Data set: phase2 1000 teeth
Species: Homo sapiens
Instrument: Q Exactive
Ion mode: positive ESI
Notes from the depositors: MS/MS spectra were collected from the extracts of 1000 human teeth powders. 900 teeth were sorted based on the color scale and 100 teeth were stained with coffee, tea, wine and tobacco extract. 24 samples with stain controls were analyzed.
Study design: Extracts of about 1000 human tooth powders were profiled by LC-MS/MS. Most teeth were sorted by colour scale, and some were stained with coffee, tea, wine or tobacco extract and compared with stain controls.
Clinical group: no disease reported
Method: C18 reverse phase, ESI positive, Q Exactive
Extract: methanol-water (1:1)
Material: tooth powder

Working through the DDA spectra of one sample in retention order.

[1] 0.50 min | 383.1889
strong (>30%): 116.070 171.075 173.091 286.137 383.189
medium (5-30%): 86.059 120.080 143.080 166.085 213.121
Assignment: Ion C17H27N4O6+, likely [M+H]+ of C17H26N4O6; structure open. Likely class: Carboxylic acids and derivatives.
Ranked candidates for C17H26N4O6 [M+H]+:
  O=C(O)C1CCCN1C(=O)CNC(=O)C1CC(O)CN1C(=O)C1CCCN1 (in silico) (22%)
  none of these (78%)
Peaks:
  86.059 = C4H8NO+
  116.070 = C5H10NO2+
  120.080 = C8H10N+
  143.080 = C6H11N2O2+
  166.085 = C9H12NO2+
  171.075 = C7H11N2O3+
  173.091 = C7H13N2O3+
  213.121 = C10H17N2O3+
  286.137 = C12H20N3O5+ (loss of C5H7NO)
  383.189 = C17H27N4O6+ precursor

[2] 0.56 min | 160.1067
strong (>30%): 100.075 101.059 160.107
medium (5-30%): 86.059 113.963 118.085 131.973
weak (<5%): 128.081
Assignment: Ion C6H14N3O2+, likely [M+H]+ of C6H13N3O2; structure open. Likely class: Carboxylic acids and derivatives.
Ranked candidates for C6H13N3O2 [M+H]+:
  Guanidinobutyric acid methyl ester, COC(=O)CCCNC(=N)N (38%)
  delta-guanidinovaleric acid, N=C(N)NCCCCC(=O)O (7%)
  none of these (55%)
Peaks:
  86.059 = C4H8NO+ (loss of C2H6N2O)
  100.075 = C5H10NO+ (loss of CH4N2O)
  101.059 = C5H9O2+ (loss of CH5N3)
  118.085 = C5H12NO2+ (loss of CH2N2)
  128.081 = C5H10N3O+ (loss of CH4O)
  160.107 = C6H14N3O2+ precursor

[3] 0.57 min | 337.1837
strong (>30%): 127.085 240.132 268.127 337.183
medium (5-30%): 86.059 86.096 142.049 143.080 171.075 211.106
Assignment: Ion C16H25N4O4+, likely [M+H]+ of C16H24N4O4; structure open. Likely class: Carboxylic acids and derivatives.
Peaks:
  86.059 = C4H8NO+
  86.096 = C5H12N+
  127.085 = C6H11N2O+
  142.049 = C6H8NO3+
  143.080 = C6H11N2O2+
  171.075 = C7H11N2O3+
  211.106 = C10H15N2O3+
  240.132 = C11H18N3O3+ (loss of C5H7NO)
  268.127 = C12H18N3O4+ (loss of C4H7N)
  337.183 = C16H25N4O4+ precursor

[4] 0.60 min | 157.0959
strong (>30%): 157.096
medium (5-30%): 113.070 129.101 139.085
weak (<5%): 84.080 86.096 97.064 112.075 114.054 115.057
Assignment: The ion is C7H13N2O2+.
Peaks:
  84.080 = C5H10N+ (loss of C2H3NO2)
  86.096 = C5H12N+ (loss of C2HNO2)
  97.064 = C6H9O+ (loss of CH4N2O)
  112.075 = C6H10NO+ (loss of CH3NO)
  113.070 = C5H9N2O+ (loss of C2H4O)
  114.054 = C5H8NO2+ (loss of C2H5N)
  129.101 = C6H13N2O+ (loss of CO)
  139.085 = C7H11N2O+ (loss of H2O)
  157.096 = C7H13N2O2+ precursor

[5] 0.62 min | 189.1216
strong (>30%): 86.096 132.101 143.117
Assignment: Ion C8H17N2O3+, likely [M+H]+ of C8H16N2O3; structure open.
Ranked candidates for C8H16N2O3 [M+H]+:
  Gly-Ile, CCC(C)C(NC(=O)CN)C(=O)O (16%)
  Gly-Leu, CC(C)CC(NC(=O)CN)C(=O)O (12%)
  none of these (72%)
Peaks:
  86.096 = C5H12N+
  132.101 = C6H14NO2+ (loss of C2H3NO)
  143.117 = C7H15N2O+ (loss of CH2O2)

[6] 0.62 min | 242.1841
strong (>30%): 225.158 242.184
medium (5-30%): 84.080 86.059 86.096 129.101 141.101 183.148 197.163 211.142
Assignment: Ion C12H24N3O2+, likely [M+H]+ of C12H23N3O2; structure open.
Ranked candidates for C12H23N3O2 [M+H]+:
  3-(4-aminobutyl)-6-(2-methylpropyl)piperazine-2,5-dione, CC(C)CC1NC(=O)C(CCCCN)NC1=O (25%)
  none of these (75%)
Peaks:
  84.080 = C5H10N+
  86.059 = C4H8NO+
  86.096 = C5H12N+
  129.101 = C6H13N2O+
  141.101 = C7H13N2O+
  183.148 = C10H19N2O+ (loss of C2H5NO)
  197.163 = C11H21N2O+ (loss of CH3NO)
  211.142 = C11H19N2O2+ (loss of CH5N)
  225.158 = C12H21N2O2+ (loss of NH3)
  242.184 = C12H24N3O2+ precursor

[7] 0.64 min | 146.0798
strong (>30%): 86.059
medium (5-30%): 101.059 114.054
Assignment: Ion C6H12NO3+, likely [M+H]+ of C6H11NO3; structure open.
Peaks:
  86.059 = C4H8NO+ (loss of C2H4O2)
  101.059 = C5H9O2+ (loss of CH3NO)
  114.054 = C5H8NO2+ (loss of CH4O)

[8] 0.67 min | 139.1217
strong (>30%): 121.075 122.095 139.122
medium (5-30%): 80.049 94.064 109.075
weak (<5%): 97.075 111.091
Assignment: The ion is C8H15N2+.
Peaks:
  80.049 = C5H6N+ (loss of C3H9N)
  94.064 = C6H8N+ (loss of C2H7N)
  97.075 = C5H9N2+ (loss of C3H6)
  109.075 = C6H9N2+ (loss of C2H6)
  111.091 = C6H11N2+ (loss of C2H4)
  122.095 = C8H12N+ (loss of NH3)
  139.122 = C8H15N2+ precursor

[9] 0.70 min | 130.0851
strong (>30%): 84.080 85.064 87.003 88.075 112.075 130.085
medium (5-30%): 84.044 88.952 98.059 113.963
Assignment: Ion C6H12NO2+, likely [M+H]+ of C6H11NO2; structure open.
Peaks:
  84.044 = C4H6NO+ (loss of C2H6O)
  84.080 = C5H10N+ (loss of CH2O2)
  85.064 = C5H9O+ (loss of CH3NO)
  88.075 = C4H10NO+ (loss of C2H2O)
  98.059 = C5H8NO+ (loss of CH4O)
  112.075 = C6H10NO+ (loss of H2O)
  130.085 = C6H12NO2+ precursor

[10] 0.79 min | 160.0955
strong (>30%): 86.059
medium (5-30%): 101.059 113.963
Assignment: Level 2: C2:0 N-Acyl 5-aminovaleric acid | C7H13NO3 | [M+H]+ | CC(=O)NCCCCC(=O)O.
Peaks:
  86.059 = C4H8NO+ (loss of C3H6O2)
  101.059 = C5H9O2+ (loss of C2H5NO)

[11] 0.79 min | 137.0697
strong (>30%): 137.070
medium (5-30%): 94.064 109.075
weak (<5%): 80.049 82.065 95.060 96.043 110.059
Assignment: The ion is C7H9N2O+.
Peaks:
  80.049 = C5H6N+ (loss of C2H3NO)
  82.065 = C5H8N+ (loss of C2HNO)
  94.064 = C6H8N+ (loss of HNCO)
  95.060 = C5H7N2+ (loss of C2H2O)
  96.043 = C5H6NO+ (loss of C2H3N)
  109.075 = C6H9N2+ (loss of CO)
  110.059 = C6H8NO+ (loss of HCN)
  137.070 = C7H9N2O+ precursor

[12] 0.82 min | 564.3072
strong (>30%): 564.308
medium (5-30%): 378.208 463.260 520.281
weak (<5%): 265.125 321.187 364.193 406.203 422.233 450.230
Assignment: No annotation.
